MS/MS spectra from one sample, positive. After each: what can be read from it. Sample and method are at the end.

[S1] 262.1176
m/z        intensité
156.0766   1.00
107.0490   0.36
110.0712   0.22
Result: Likely formula C13H15N3O3 ([M+H]+, ion C13H16N3O3+). Class: Carboxylic acids and derivatives. Estimated probability 0.98. Elutes at 143 s.
Peak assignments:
  156.0766 C6H10N3O2+
  110.0712 C5H8N3+
  107.0490 C7H7O+

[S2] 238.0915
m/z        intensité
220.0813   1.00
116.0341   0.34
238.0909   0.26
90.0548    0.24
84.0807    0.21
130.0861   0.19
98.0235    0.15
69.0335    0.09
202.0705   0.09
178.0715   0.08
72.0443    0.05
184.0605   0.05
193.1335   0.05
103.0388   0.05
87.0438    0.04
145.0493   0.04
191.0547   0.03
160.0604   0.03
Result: Likely formula C8H15NO7 ([M+H]+, ion C8H16NO7+). Class: Carboxylic acids and derivatives. Estimated probability 0.98. Elutes at 144 s.
Peak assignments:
  238.0909 C8H16NO7+ precursor
  220.0813 C8H14NO6+ loss of H2O
  202.0705 C8H12NO5+ loss of 2 H2O
  184.0605 C8H10NO4+ loss of 3 H2O
  178.0715 C6H12NO5+ loss of C2H4O2
  145.0493 C6H9O4+ loss of C2H7NO3
  130.0861 C6H12NO2+
  116.0341 C4H6NO3+
  103.0388 C4H7O3+
  98.0235 C4H4NO2+
  90.0548 C3H8NO2+
  87.0438 C4H7O2+
  84.0807 C5H10N+
  72.0443 C3H6NO+
  69.0335 C4H5O+

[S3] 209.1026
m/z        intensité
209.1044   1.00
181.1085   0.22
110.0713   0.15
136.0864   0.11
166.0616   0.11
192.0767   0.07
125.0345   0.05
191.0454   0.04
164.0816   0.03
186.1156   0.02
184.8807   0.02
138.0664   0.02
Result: Ion formula C9H13N4O2+; adduct and structure open. Class: Carboxylic acids and derivatives. Estimated probability 1.00. Elutes at 141 s.
Peak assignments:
  209.1044 C9H13N4O2+ precursor
  192.0767 C9H10N3O2+ loss of NH3
  181.1085 C8H13N4O+ loss of CO
  166.0616 C7H8N3O2+ loss of C2H5N
  164.0816 C8H10N3O+ loss of CH3NO
  138.0664 C6H8N3O+ loss of C3H5NO
  136.0864 C7H10N3+ loss of C2H3NO2
  125.0345 C5H5N2O2+ loss of C4H8N2
  110.0713 C5H8N3+ loss of C4H5NO2

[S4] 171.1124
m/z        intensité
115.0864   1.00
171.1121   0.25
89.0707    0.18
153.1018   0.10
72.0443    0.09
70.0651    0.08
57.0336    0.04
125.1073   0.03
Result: Ion formula C8H15N2O2+; adduct and structure open. Estimated probability 1.00. Elutes at 153 s.
Peak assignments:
  171.1121 C8H15N2O2+ precursor
  153.1018 C8H13N2O+ loss of H2O
  115.0864 C5H11N2O+ loss of C3H4O
  89.0707 C3H9N2O+ loss of C5H6O
  72.0443 C3H6NO+ loss of C5H9NO
  70.0651 C4H8N+
  57.0336 C3H5O+

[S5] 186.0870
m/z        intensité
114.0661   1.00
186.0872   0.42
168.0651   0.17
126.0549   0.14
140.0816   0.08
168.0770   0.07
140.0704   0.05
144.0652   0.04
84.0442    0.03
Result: Ion formula C7H12N3O3+; adduct and structure open. Estimated probability 0.99. Elutes at 154 s.
Peak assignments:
  186.0872 C7H12N3O3+ precursor
  168.0770 C7H10N3O2+ loss of H2O
  144.0652 C6H10NO3+ loss of CH2N2
  140.0816 C6H10N3O+ loss of CH2O2
  126.0549 C6H8NO2+ loss of CH4N2O
  114.0661 C4H8N3O+ loss of C3H4O2

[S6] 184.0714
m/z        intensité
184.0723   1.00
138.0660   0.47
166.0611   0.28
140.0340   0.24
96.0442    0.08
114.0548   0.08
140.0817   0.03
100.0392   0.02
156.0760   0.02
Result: Likely formula C7H9N3O3 ([M+H]+, ion C7H10N3O3+). Estimated probability 0.96. Elutes at 142 s.
Peak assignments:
  184.0723 C7H10N3O3+ precursor
  166.0611 C7H8N3O2+ loss of H2O
  140.0817 C6H10N3O+ loss of CO2
  140.0340 C6H6NO3+ loss of CH4N2
  138.0660 C6H8N3O+ loss of CH2O2
  114.0548 C5H8NO2+ loss of C2H2N2O
  96.0442 C5H6NO+ loss of C2H4N2O2

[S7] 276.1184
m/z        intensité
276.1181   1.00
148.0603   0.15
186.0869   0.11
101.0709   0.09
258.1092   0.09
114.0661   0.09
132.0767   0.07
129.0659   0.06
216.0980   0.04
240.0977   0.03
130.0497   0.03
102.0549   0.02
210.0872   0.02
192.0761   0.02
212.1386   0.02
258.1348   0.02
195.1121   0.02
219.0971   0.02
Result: Ion formula C10H18N3O6+; adduct and structure open. Estimated probability 0.98. Elutes at 146 s.
Peak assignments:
  276.1181 C10H18N3O6+ precursor
  240.0977 C10H14N3O4+ loss of 2 H2O
  219.0971 C8H15N2O5+ loss of C2H3NO
  216.0980 C8H14N3O4+ loss of C2H4O2
  210.0872 C9H12N3O3+ loss of CH6O3
  192.0761 C9H10N3O2+ loss of CH8O4
  186.0869 C7H12N3O3+ loss of C3H6O3
  148.0603 C5H10NO4+
  132.0767 C4H10N3O2+
  130.0497 C5H8NO3+
  129.0659 C5H9N2O2+
  114.0661 C4H8N3O+
  102.0549 C4H8NO2+
  101.0709 C4H9N2O+

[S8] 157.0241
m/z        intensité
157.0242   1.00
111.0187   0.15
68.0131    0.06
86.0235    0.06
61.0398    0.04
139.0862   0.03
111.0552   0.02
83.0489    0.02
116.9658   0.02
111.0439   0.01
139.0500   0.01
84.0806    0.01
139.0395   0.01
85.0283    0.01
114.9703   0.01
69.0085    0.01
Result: Likely formula C5H4N2O4 ([M+H]+, ion C5H5N2O4+). Estimated probability 0.99. Elutes at 148 s.
Structure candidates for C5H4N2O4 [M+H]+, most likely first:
  0.36 Orotic acid, O=C(O)c1cc(O)nc(O)n1
  0.07 5-hydroxy-6-oxo-1H-pyrimidine-2-carboxylic acid, O=C(O)c1ncc(O)c(=O)[nH]1
  0.03 4,6-dioxo-1H-pyrimidine-2-carboxylic acid, O=C1CC(=O)NC(C(=O)O)=N1 (in silico)
  0.54 not listed
Peak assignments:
  157.0242 C5H5N2O4+ precursor
  111.0187 C4H3N2O2+ loss of CH2O2
  86.0235 C3H4NO2+ loss of C2HNO2
  68.0131 C3H2NO+ loss of C2H3NO3

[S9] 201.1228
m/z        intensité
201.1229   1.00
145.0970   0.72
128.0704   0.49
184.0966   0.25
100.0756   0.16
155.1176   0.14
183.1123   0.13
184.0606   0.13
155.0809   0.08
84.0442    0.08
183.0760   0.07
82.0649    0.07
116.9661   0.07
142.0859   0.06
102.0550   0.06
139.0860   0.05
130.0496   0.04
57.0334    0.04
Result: Ion formula C9H17N2O3+; adduct and structure open. Estimated probability 0.99. Elutes at 153 s.
Peak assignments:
  201.1229 C9H17N2O3+ precursor
  184.0966 C9H14NO3+ loss of NH3
  183.1123 C9H15N2O2+ loss of H2O
  155.1176 C8H15N2O+ loss of CH2O2
  155.0809 C7H11N2O2+ loss of C2H6O
  145.0970 C6H13N2O2+ loss of C3H4O
  142.0859 C7H12NO2+ loss of C2H5NO
  139.0860 C7H11N2O+ loss of C2H6O2
  130.0496 C5H8NO3+ loss of C4H9N
  128.0704 C6H10NO2+ loss of C3H7NO
  102.0550 C4H8NO2+ loss of C5H9NO
  100.0756 C5H10NO+
  84.0442 C4H6NO+
  82.0649 C5H8N+
  57.0334 C3H5O+

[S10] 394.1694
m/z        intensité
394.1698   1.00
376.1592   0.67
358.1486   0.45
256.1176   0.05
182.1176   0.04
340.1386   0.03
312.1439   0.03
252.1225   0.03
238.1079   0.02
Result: Ion C16H28NO10+; neutral C16H27NO10, RDBE 4; structure open. Elutes at 150 s.
Peak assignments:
  394.1698 C16H28NO10+ precursor
  376.1592 C16H26NO9+ loss of H2O
  358.1486 C16H24NO8+ loss of 2 H2O
  340.1386 C16H22NO7+ loss of 3 H2O
  312.1439 C15H22NO6+ loss of CH6O4
  256.1176 C12H18NO5+
  182.1176 C10H16NO2+

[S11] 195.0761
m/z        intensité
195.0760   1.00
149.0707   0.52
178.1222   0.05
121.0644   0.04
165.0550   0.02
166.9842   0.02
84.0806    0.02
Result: Ion formula C9H11N2O3+; adduct and structure open. Estimated probability 1.00. Elutes at 149 s.
Peak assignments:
  195.0760 C9H11N2O3+ precursor
  149.0707 C8H9N2O+ loss of CH2O2
  121.0644 C8H9O+ loss of CH2N2O2

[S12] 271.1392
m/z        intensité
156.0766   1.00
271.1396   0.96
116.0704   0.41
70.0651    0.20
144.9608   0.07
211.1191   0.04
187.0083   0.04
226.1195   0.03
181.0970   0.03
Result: Level 3: related to the [M+H]+ ion of N(delta)-(5-Methyl-4-oxo-2-imidazolin-2-yl)ornithine, CC1N=C(NCCCC(N)C(=O)O)NC1=O, with +C2H2O (+42.0106 Da). That gives C11H18N4O4 ([M+H]+). The scaffold is a hypothesis. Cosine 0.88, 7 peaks. Elutes at 146 s.
Peak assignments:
  271.1396 C11H19N4O4+ precursor
  211.1191 C9H15N4O2+ loss of C2H4O2
  156.0766 C6H10N3O2+
  116.0704 C5H10NO2+
  70.0651 C4H8N+

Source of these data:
Organism or sample type: Homo sapiens
This injection: extract: wet; method: LC-MS/MS positive, data-dependent MS2 setting IE2; treatment: omnivore diet; material: stool
Study: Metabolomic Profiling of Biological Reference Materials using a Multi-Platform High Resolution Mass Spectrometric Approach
